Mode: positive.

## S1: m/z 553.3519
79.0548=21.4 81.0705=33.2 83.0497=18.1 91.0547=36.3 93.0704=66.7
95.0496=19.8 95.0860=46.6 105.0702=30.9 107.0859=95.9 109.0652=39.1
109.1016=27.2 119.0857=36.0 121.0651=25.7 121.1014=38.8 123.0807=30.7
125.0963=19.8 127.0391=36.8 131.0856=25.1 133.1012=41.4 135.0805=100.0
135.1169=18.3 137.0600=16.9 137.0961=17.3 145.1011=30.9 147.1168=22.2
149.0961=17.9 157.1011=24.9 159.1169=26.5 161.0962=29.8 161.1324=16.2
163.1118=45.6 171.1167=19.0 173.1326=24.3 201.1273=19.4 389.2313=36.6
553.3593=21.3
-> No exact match. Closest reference: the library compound, C#CCOC(=O)C1(C)CCC2(C)CCC3(C)C(=C2C1)CC(=O)C1C2(C)CCC(OC(C)=O)C(C)(C)C2CCC13C ([M+H]+ 551.3731), shifted by +1.9793 (+O -CH2). Formula C34H48O6, [M+H]+. Treat the relationship as a lead only. RT = 699 s.
Annotated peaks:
79.0548 C6H7+
81.0705 C6H9+
83.0497 C5H7O+
91.0547 C7H7+
93.0704 C7H9+
95.0496 C6H7O+
95.0860 C7H11+
105.0702 C8H9+
107.0859 C8H11+
109.0652 C7H9O+
109.1016 C8H13+
119.0857 C9H11+
121.0651 C8H9O+
121.1014 C9H13+
123.0807 C8H11O+
125.0963 C8H13O+
131.0856 C10H11+
133.1012 C10H13+
135.0805 C9H11O+
135.1169 C10H15+
137.0600 C8H9O2+
137.0961 C9H13O+
145.1011 C11H13+
147.1168 C11H15+
149.0961 C10H13O+
157.1011 C12H13+
159.1169 C12H15+
161.0962 C11H13O+
161.1324 C12H17+
163.1118 C11H15O+
171.1167 C13H15+
173.1326 C13H17+
201.1273 C14H17O+
553.3593 C34H49O6+ precursor

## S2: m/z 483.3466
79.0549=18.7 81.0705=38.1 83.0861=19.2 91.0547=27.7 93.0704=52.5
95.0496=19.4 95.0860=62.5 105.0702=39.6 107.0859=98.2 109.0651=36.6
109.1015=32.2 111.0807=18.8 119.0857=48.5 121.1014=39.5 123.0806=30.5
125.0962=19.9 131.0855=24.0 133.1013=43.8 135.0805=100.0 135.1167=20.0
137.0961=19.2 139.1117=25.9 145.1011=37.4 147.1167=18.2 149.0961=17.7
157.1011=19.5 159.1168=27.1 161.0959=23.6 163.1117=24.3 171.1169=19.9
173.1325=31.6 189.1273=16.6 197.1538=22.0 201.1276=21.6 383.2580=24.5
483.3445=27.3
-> Ion formula C31H47O4+; adduct and structure open. RT = 698 s.
Annotated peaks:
79.0549 C6H7+
81.0705 C6H9+
83.0861 C6H11+
91.0547 C7H7+
93.0704 C7H9+
95.0496 C6H7O+
95.0860 C7H11+
105.0702 C8H9+
107.0859 C8H11+
109.0651 C7H9O+
109.1015 C8H13+
111.0807 C7H11O+
119.0857 C9H11+
121.1014 C9H13+
123.0806 C8H11O+
125.0962 C8H13O+
131.0855 C10H11+
133.1013 C10H13+
135.0805 C9H11O+
135.1167 C10H15+
137.0961 C9H13O+
139.1117 C9H15O+
145.1011 C11H13+
147.1167 C11H15+
149.0961 C10H13O+
157.1011 C12H13+
159.1168 C12H15+
161.0959 C11H13O+
163.1117 C11H15O+
171.1169 C13H15+
173.1325 C13H17+
189.1273 C13H17O+
197.1538 C12H21O2+
201.1276 C14H17O+
383.2580 C25H35O3+
483.3445 C31H47O4+ precursor

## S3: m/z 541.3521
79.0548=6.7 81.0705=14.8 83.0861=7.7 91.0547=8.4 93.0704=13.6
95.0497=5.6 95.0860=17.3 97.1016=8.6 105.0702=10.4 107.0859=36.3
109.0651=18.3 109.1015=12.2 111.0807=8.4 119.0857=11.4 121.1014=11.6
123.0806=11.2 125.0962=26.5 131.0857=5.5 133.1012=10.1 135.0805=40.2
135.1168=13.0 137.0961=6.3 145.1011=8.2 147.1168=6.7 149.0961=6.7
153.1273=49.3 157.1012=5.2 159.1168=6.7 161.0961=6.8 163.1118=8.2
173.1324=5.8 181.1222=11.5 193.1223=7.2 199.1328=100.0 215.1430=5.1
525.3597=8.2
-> Tentative composition C33H49O6+. RT = 699 s.
Annotated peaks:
79.0548 C6H7+
81.0705 C6H9+
83.0861 C6H11+
91.0547 C7H7+
93.0704 C7H9+
95.0497 C6H7O+
95.0860 C7H11+
97.1016 C7H13+
105.0702 C8H9+
107.0859 C8H11+
109.0651 C7H9O+
109.1015 C8H13+
111.0807 C7H11O+
119.0857 C9H11+
121.1014 C9H13+
123.0806 C8H11O+
125.0962 C8H13O+
131.0857 C10H11+
133.1012 C10H13+
135.0805 C9H11O+
135.1168 C10H15+
137.0961 C9H13O+
145.1011 C11H13+
147.1168 C11H15+
149.0961 C10H13O+
153.1273 C10H17O+
157.1012 C12H13+
159.1168 C12H15+
161.0961 C11H13O+
163.1118 C11H15O+
173.1324 C13H17+
181.1222 C11H17O2+
193.1223 C12H17O2+
199.1328 C11H19O3+
215.1430 C15H19O+

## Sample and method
Source: Streptomyces scabies
Instrument: Q Exactive
Sample: extract: methanol; medium: MYM; genotype: wild type
Data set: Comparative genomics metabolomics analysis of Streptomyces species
